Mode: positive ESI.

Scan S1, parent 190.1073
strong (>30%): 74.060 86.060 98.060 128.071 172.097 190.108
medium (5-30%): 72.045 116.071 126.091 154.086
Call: The ion is C8H16NO4+. Estimated probability 1.00. Retention 0.3 min.
Fragment ions: 72.045 C3H6NO+ loss of C5H10O3 | 74.060 C3H8NO+ loss of C5H8O3 | 86.060 C4H8NO+ loss of C4H8O3 | 98.060 C5H8NO+ loss of C3H8O3 | 116.071 C5H10NO2+ loss of C3H6O2 | 126.091 C7H12NO+ loss of CH2O2 + H2O | 128.071 C6H10NO2+ loss of C2H6O2 | 154.086 C8H12NO2+ loss of 2 H2O | 172.097 C8H14NO3+ loss of H2O | 190.108 C8H16NO4+ (precursor)

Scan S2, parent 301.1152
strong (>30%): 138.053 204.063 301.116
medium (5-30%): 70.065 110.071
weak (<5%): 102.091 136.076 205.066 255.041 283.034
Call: Likely formula C14H18N2O4 ([M+Na]+, ion C14H18N2NaO4+). Class: Carboxylic acids and derivatives. Estimated probability 0.97. Retention 0.6 min.
Fragment ions: 70.065 C4H8N+ | 138.053 C5H9NNaO2+ loss of C9H9NO2 | 204.063 C9H11NNaO3+ loss of C5H7NO | 301.116 C14H18N2NaO4+ (precursor)
Ranked candidates for C14H18N2O4 [M+Na]+: prolyltyrosine, O=C(O)C(Cc1ccc(O)cc1)NC(=O)C1CCCN1 (0.15) | tyrosyl-proline, NC(Cc1ccc(O)cc1)C(=O)N1CCCC1C(=O)O (0.14) | other (0.71)

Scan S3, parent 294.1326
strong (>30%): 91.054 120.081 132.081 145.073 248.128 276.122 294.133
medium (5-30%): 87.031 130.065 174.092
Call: The ion is C15H20NO5+. Estimated probability 0.99. Retention 0.8 min.
Fragment ions: 91.054 C7H7+ | 120.081 C8H10N+ loss of C7H10O5 | 130.065 C9H8N+ loss of C6H12O5 | 132.081 C9H10N+ loss of C6H10O5 | 174.092 C11H12NO+ loss of C4H8O4 | 248.128 C14H18NO3+ loss of CH2O2 | 276.122 C15H18NO4+ loss of H2O | 294.133 C15H20NO5+ (precursor)

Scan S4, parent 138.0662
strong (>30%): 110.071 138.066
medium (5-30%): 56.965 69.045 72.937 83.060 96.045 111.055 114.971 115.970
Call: The ion is C6H8N3O+. Estimated probability 1.00. Retention 1.9 min.
Fragment ions: 69.045 C3H5N2+ loss of C3H3NO | 83.060 C4H7N2+ loss of C2HNO | 96.045 C5H6NO+ loss of CH2N2 | 110.071 C5H8N3+ loss of CO | 111.055 C5H7N2O+ loss of HCN | 138.066 C6H8N3O+ (precursor)

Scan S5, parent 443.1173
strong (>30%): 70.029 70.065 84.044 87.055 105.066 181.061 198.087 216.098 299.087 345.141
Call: Likely formula C13H23N4O11P ([M+H]+, ion C13H24N4O11P+). Estimated probability 0.98. Retention 2.4 min.
Fragment ions: 70.029 C3H4NO+ | 70.065 C4H8N+ | 84.044 C4H6NO+ | 87.055 C3H7N2O+ | 105.066 C3H9N2O2+ | 181.061 C8H9N2O3+ | 198.087 C8H12N3O3+ | 216.098 C8H14N3O4+ | 299.087 C12H15N2O7+ loss of CH9N2O4P | 345.141 C13H21N4O7+ loss of H3PO4
Ranked candidates for C13H23N4O11P [M+H]+: NC(=O)CCC(NC(=O)C(N)COP(=O)(O)O)C(=O)NC(CCC(=O)O)C(=O)O (in silico) (0.22) | other (0.78)

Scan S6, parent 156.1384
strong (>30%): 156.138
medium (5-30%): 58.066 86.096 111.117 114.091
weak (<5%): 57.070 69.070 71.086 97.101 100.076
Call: The ion is C9H18NO+. Estimated probability 1.00. Retention 2.5 min.
Fragment ions: 57.070 C4H9+ loss of C5H9NO | 58.066 C3H8N+ loss of C6H10O | 69.070 C5H9+ loss of C4H9NO | 71.086 C5H11+ loss of C4H7NO | 86.096 C5H12N+ loss of C4H6O | 97.101 C7H13+ loss of C2H5NO | 100.076 C5H10NO+ loss of C4H8 | 111.117 C8H15+ loss of CH3NO | 114.091 C6H12NO+ loss of C3H6 | 156.138 C9H18NO+ (precursor)

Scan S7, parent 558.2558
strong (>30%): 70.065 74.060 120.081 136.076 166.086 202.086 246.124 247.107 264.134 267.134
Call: Likely formula C27H35N5O8 ([M+H]+, ion C27H36N5O8+). Class: Polypeptides. Estimated probability 1.00. Retention 2.8 min.
Fragment ions: 70.065 C4H8N+ | 74.060 C3H8NO+ | 120.081 C8H10N+ | 136.076 C8H10NO+ | 166.086 C9H12NO2+ | 202.086 C12H12NO2+ | 246.124 C13H16N3O2+ | 247.107 C13H15N2O3+ | 264.134 C13H18N3O3+ | 267.134 C13H19N2O4+
Ranked candidates for C27H35N5O8 [M+H]+: CC(O)C(NC(=O)C(Cc1ccc(O)cc1)NC(=O)C(N)CCC(N)=O)C(=O)NC(Cc1ccccc1)C(=O)O (in silico) (0.21) | other (0.79)

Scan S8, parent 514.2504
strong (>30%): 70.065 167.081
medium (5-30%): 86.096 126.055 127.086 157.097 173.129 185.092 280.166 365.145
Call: Likely formula C22H35N5O9 ([M+H]+, ion C22H36N5O9+). Class: Carboxylic acids and derivatives. Estimated probability 0.98. Retention 2.8 min.
Fragment ions: 70.065 C4H8N+ | 86.096 C5H12N+ | 126.055 C6H8NO2+ | 127.086 C6H11N2O+ | 157.097 C7H13N2O2+ | 167.081 C8H11N2O2+ | 173.129 C8H17N2O2+ | 185.092 C8H13N2O3+ | 280.166 C14H22N3O3+ | 365.145 C16H21N4O6+ loss of C6H15NO3

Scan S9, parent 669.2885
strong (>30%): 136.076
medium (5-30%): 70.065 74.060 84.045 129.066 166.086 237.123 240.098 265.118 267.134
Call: Likely formula C32H40N6O10 ([M+H]+, ion C32H41N6O10+). Class: Polypeptides. Estimated probability 0.97. Retention 3.1 min.
Fragment ions: 70.065 C4H8N+ | 74.060 C3H8NO+ | 84.045 C4H6NO+ | 129.066 C5H9N2O2+ | 136.076 C8H10NO+ | 166.086 C9H12NO2+ | 237.123 C12H17N2O3+ | 240.098 C10H14N3O4+ | 265.118 C13H17N2O4+ | 267.134 C13H19N2O4+
Ranked candidates for C32H40N6O10 [M+H]+: CC(O)C(NC(=O)C(Cc1ccc(O)cc1)NC(=O)C(CCC(N)=O)NC(=O)C1CCC(=O)N1)C(=O)NC(Cc1ccccc1)C(=O)O (in silico) (0.17) | NC(=O)CCC(NC(=O)C1CCC(=O)N1)C(=O)NC(Cc1ccc(O)cc1)C(=O)NC(CCO)C(=O)NC(Cc1ccccc1)C(=O)O (in silico) (0.03) | other (0.80)

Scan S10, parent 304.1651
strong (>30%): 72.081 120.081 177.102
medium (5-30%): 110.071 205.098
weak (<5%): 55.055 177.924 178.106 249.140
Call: Formula only (level 4): C16H21N3O3, [M+H]+. Retention 3.3 min.
Fragment ions: 55.055 C4H7+ | 72.081 C4H10N+ | 110.071 C5H8N3+ loss of C11H14O3 | 120.081 C8H10N+ loss of C8H12N2O3 | 177.102 C10H13N2O+ loss of C6H9NO2 | 205.098 C11H13N2O2+ loss of C5H9NO

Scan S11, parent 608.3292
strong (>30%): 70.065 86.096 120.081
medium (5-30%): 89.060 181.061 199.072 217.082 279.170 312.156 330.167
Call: Likely formula C29H45N5O9 ([M+H]+, ion C29H46N5O9+). Class: Polypeptides. Estimated probability 0.98. Retention 3.6 min.
Fragment ions: 70.065 C4H8N+ | 86.096 C5H12N+ | 89.060 C4H9O2+ | 120.081 C8H10N+ | 181.061 C8H9N2O3+ | 199.072 C8H11N2O4+ | 217.082 C8H13N2O5+ | 279.170 C15H23N2O3+ | 312.156 C14H22N3O5+

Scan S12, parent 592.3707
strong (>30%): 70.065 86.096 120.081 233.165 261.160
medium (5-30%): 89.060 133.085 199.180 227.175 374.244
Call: Likely formula C30H49N5O7 ([M+H]+, ion C30H50N5O7+). Estimated probability 0.99. Retention 3.7 min.
Fragment ions: 70.065 C4H8N+ | 86.096 C5H12N+ | 120.081 C8H10N+ | 199.180 C11H23N2O+ | 227.175 C12H23N2O2+ | 233.165 C14H21N2O+ | 261.160 C15H21N2O2+ | 374.244 C21H32N3O3+

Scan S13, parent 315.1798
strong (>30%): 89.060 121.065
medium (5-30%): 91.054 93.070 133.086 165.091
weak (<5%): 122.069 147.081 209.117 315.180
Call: The ion is C16H27O6+. Estimated probability 1.00. Retention 3.8 min.
Fragment ions: 89.060 C4H9O2+ | 91.054 C7H7+ | 93.070 C7H9+ | 121.065 C8H9O+ loss of C8H18O5 | 133.086 C6H13O3+ loss of C10H14O3 | 165.091 C10H13O2+ loss of C6H14O4 | 209.117 C12H17O3+ loss of C4H10O3 | 315.180 C16H27O6+ (precursor)

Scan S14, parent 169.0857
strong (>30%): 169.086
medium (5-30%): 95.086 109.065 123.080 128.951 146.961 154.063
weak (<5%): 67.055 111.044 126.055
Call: Likely formula C9H12O3 ([M+H]+, ion C9H13O3+). Class: Pyrans. Estimated probability 0.97. Retention 5.1 min.
Fragment ions: 67.055 C5H7+ loss of C4H6O3 | 95.086 C7H11+ loss of C2H2O3 | 109.065 C7H9O+ loss of C2H4O2 | 111.044 C6H7O2+ loss of C3H6O | 123.080 C8H11O+ loss of CH2O2 | 154.063 C8H10O3+• | 169.086 C9H13O3+ (precursor)

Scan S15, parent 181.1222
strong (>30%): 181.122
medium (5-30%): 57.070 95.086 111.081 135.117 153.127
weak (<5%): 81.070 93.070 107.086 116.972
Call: Likely formula C11H16O2 ([M+H]+, ion C11H17O2+). Estimated probability 0.88. Retention 5.3 min.
Fragment ions: 57.070 C4H9+ loss of C7H8O2 | 81.070 C6H9+ loss of C5H8O2 | 93.070 C7H9+ loss of C4H8O2 | 95.086 C7H11+ loss of C4H6O2 | 107.086 C8H11+ loss of C3H6O2 | 111.081 C7H11O+ loss of C4H6O | 135.117 C10H15+ loss of CH2O2 | 153.127 C10H17O+ loss of CO | 181.122 C11H17O2+ (precursor)

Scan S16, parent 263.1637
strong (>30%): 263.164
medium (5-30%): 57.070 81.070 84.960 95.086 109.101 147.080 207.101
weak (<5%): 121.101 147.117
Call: The ion is C16H23O3+. Estimated probability 0.99. Retention 5.4 min.
Fragment ions: 57.070 C4H9+ | 81.070 C6H9+ loss of C10H14O3 | 95.086 C7H11+ loss of C9H12O3 | 109.101 C8H13+ loss of C8H10O3 | 121.101 C9H13+ loss of C7H10O3 | 147.080 C10H11O+ loss of C6H12O2 | 147.117 C11H15+ loss of C5H8O3 | 207.101 C12H15O3+ loss of C4H8 | 263.164 C16H23O3+ (precursor)

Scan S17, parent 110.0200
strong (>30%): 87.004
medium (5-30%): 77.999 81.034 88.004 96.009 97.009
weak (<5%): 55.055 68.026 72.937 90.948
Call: Not annotated. Retention 5.6 min.

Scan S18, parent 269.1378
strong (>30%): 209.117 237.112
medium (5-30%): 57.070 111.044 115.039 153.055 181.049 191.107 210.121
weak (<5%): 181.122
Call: The ion is C14H21O5+. Estimated probability 1.00. Retention 6.0 min.
Fragment ions: 57.070 C4H9+ | 111.044 C6H7O2+ loss of C8H14O3 | 115.039 C5H7O3+ loss of C9H14O2 | 153.055 C8H9O3+ loss of C6H12O2 | 181.049 C9H9O4+ loss of C5H12O | 181.122 C11H17O2+ loss of C3H4O3 | 191.107 C12H15O2+ loss of C2H6O3 | 209.117 C12H17O3+ loss of C2H4O2 | 237.112 C13H17O4+ loss of CH4O

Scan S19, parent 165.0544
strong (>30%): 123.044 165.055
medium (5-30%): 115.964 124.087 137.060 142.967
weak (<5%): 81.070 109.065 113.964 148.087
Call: The ion is C9H9O3+. Estimated probability 0.99. Retention 6.1 min.
Fragment ions: 81.070 C6H9+ loss of C3O3 | 109.065 C7H9O+ loss of C2O2 | 123.044 C7H7O2+ loss of C2H2O | 137.060 C8H9O2+ loss of CO | 165.055 C9H9O3+ (precursor)

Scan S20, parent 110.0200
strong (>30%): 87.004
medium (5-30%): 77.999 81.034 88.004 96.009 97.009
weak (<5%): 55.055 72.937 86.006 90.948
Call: Unknown. Retention 6.1 min.

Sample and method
Organism: Homo sapiens
Instrument: Q Exactive
Time: 19:00 h
Extract: 80% methanol
Material: saliva
Data set: SEED - Saliva Dataset
